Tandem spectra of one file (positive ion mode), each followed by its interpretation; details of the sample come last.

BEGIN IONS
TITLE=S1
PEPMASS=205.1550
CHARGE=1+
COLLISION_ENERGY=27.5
82.066 999 C5H8N+
160.097 397 C7H14NO3+ (C2H7N lost)
114.092 355 C6H12NO+ (C3H9NO2 lost)
101.108 211 C5H13N2+
173.129 160 C8H17N2O2+ (CH4O lost)
205.155 157 C9H21N2O3+ (precursor)
128.071 92 C6H10NO2+ (C3H11NO lost)
188.128 75 C9H18NO3+ (NH3 lost)
127.123 56 C7H15N2+ (C2H6O3 lost)
58.066 55 C3H8N+
END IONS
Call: Ion formula C9H21N2O3+; adduct and structure open. Class: Carboxylic acids and derivatives. Confidence 0.91.

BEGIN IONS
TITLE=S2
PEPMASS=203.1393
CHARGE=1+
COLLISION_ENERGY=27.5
86.097 999 C5H12N+
132.102 693 C6H14NO2+ (C3H5NO lost)
98.976 402
56.966 180
116.986 174
55.055 111 C4H7+
157.134 98 C8H17N2O+ (CH2O2 lost)
158.997 86
97.029 74 C5H5O2+
177.007 73
END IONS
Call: Ion C9H19N2O3+, likely [M+H]+ of C9H18N2O3; structure open. Confidence 0.94.
Ranked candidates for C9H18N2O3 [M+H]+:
  Ala-Leu, CC(C)CC(NC(=O)C(C)N)C(=O)O, p=34%
  none of these, p=66%

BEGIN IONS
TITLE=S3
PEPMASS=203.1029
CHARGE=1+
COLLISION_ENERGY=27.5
203.103 999 C8H15N2O4+ (precursor)
100.040 482 C4H6NO2+
141.066 410 C6H9N2O2+ (C2H6O2 lost)
185.092 229 C8H13N2O3+ (H2O lost)
157.097 140 C7H13N2O2+ (CH2O2 lost)
56.050 111 C3H6N+
98.976 87
56.966 61
97.077 57 C5H9N2+
54.035 51 C3H4N+
END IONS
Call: Ion formula C8H15N2O4+; adduct and structure open. Confidence 0.98.

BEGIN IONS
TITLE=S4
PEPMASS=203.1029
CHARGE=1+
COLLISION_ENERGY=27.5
203.103 999 C8H15N2O4+ (precursor)
100.040 482 C4H6NO2+
141.066 410 C6H9N2O2+ (C2H6O2 lost)
185.092 229 C8H13N2O3+ (H2O lost)
157.097 140 C7H13N2O2+ (CH2O2 lost)
56.050 111 C3H6N+
98.976 87
56.966 61
97.077 57 C5H9N2+
54.035 51 C3H4N+
END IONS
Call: Ion formula C8H15N2O4+; adduct and structure open. Confidence 0.98.

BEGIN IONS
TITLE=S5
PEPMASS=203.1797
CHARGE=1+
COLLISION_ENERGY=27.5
203.180 999 C15H23+ (precursor)
147.117 681 C11H15+ (C4H8 lost)
105.070 632 C8H9+ (C7H14 lost)
95.086 621 C7H11+
81.071 559 C6H9+
119.086 537 C9H11+ (C6H12 lost)
109.102 400 C8H13+ (C7H10 lost)
133.101 367 C10H13+ (C5H10 lost)
107.086 351 C8H11+ (C7H12 lost)
161.133 206 C12H17+ (C3H6 lost)
END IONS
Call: Ion formula C15H23+; adduct and structure open. Confidence 1.00.

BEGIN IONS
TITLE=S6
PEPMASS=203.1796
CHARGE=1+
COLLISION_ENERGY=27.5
105.070 999 C8H9+ (C7H14 lost)
147.117 782 C11H15+ (C4H8 lost)
203.180 754 C15H23+ (precursor)
119.086 468 C9H11+ (C6H12 lost)
95.086 417 C7H11+
133.101 403 C10H13+ (C5H10 lost)
81.071 326 C6H9+
109.102 271 C8H13+ (C7H10 lost)
161.133 228 C12H17+ (C3H6 lost)
107.086 186 C8H11+ (C7H12 lost)
END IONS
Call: Ion formula C15H23+; adduct and structure open. Confidence 1.00.

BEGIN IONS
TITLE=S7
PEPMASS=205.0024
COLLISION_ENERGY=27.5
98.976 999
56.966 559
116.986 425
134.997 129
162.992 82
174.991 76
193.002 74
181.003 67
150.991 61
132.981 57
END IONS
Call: Unassigned.

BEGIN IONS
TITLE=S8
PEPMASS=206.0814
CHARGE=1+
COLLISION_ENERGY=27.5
120.081 999 C8H10N+ (C3H2O3 lost)
174.113 307
146.060 283 C9H8NO+ (C2H4O2 lost)
118.066 178 C8H8N+ (C3H4O3 lost)
128.107 174
83.050 153 C5H7O+
103.055 144 C8H7+
102.092 106
188.071 99 C11H10NO2+ (H2O lost)
101.060 70 C5H9O2+
END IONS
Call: Ion formula C11H12NO3+; adduct and structure open. Confidence 1.00.

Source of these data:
Species named by the depositors: Amorpha fruticosa
Instrument: Q Exactive
Title: Reference metabolome of Amorpha fruticosa, several tissues, redundant spectra removed
